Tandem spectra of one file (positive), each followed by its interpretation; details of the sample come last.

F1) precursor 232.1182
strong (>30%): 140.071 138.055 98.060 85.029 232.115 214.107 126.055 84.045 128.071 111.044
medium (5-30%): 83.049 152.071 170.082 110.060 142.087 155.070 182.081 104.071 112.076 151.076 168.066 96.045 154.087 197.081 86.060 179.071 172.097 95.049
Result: Composition C10H18NO5+; not identified further. Estimated probability 1.00. Elutes at 1.1 min.
Peaks: 214.107 C10H16NO4+ (loss of H2O); 197.081 C10H13O4+ (loss of H2O + NH3); 182.081 C9H12NO3+ (loss of CH6O2); 179.071 C10H11O3+ (loss of 2 H2O + NH3); 172.097 C8H14NO3+ (loss of C2H4O2); 170.082 C8H12NO3+ (loss of C2H6O2); 168.066 C8H10NO3+ (loss of C2H8O2); 155.070 C8H11O3+ (loss of C2H7NO2); 154.087 C8H12NO2+ (loss of C2H6O3); 152.071 C8H10NO2+ (loss of C2H8O3); 151.076 C9H11O2+ (loss of CH7NO3); 142.087 C7H12NO2+ (loss of C3H6O3); 140.071 C7H10NO2+ (loss of C3H8O3); 138.055 C7H8NO2+ (loss of C3H10O3); 128.071 C6H10NO2+; 126.055 C6H8NO2+; 112.076 C6H10NO+; 111.044 C6H7O2+; 110.060 C6H8NO+; 104.071 C4H10NO2+; 98.060 C5H8NO+; 96.045 C5H6NO+; 95.049 C6H7O+; 86.060 C4H8NO+; 85.029 C4H5O2+; 84.045 C4H6NO+; 83.049 C5H7O+

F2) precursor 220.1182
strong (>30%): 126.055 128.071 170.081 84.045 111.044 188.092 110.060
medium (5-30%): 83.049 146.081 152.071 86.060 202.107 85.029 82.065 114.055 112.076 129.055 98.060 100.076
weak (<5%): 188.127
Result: C9H18NO5+; most likely C9H17NO5 as [M+H]+. No structure assigned. Likely class: Organooxygen compounds. Estimated probability 0.99. Elutes at 1.1 min.
Peaks: 202.107 C9H16NO4+ (loss of H2O); 188.092 C8H14NO4+ (loss of CH4O); 170.081 C8H12NO3+ (loss of CH6O2); 152.071 C8H10NO2+ (loss of CH8O3); 146.081 C6H12NO3+ (loss of C3H6O2); 129.055 C6H9O3+ (loss of C3H9NO2); 128.071 C6H10NO2+ (loss of C3H8O3); 126.055 C6H8NO2+ (loss of C3H10O3); 114.055 C5H8NO2+; 112.076 C6H10NO+; 111.044 C6H7O2+; 110.060 C6H8NO+; 100.076 C5H10NO+; 98.060 C5H8NO+; 86.060 C4H8NO+; 85.029 C4H5O2+; 84.045 C4H6NO+; 83.049 C5H7O+; 82.065 C5H8N+

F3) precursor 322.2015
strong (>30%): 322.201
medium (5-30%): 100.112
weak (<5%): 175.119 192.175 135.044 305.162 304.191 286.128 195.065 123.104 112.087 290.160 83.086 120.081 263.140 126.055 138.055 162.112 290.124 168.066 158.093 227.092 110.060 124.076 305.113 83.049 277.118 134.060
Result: Composition C18H28NO4+; not identified further. Estimated probability 0.97. Elutes at 1.1 min.
Peaks: 322.201 C18H28NO4+ precursor; 304.191 C18H26NO3+ (loss of H2O); 195.065 C10H11O4+; 192.175 C13H22N+; 168.066 C8H10NO3+; 162.112 C7H16NO3+; 138.055 C7H8NO2+; 135.044 C8H7O2+; 134.060 C8H8NO+; 126.055 C6H8NO2+; 124.076 C7H10NO+; 120.081 C8H10N+; 110.060 C6H8NO+; 100.112 C6H14N+; 83.086 C6H11+; 83.049 C5H7O+

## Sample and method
Source given for the study: Ocean Environmental Samples
Acquired on: Q Exactive
Setting: ocean, CCE P2107 cruise
Method: Q Exactive
Title: 220420 CCEP2107JA EnvMetabOrbi
Accession: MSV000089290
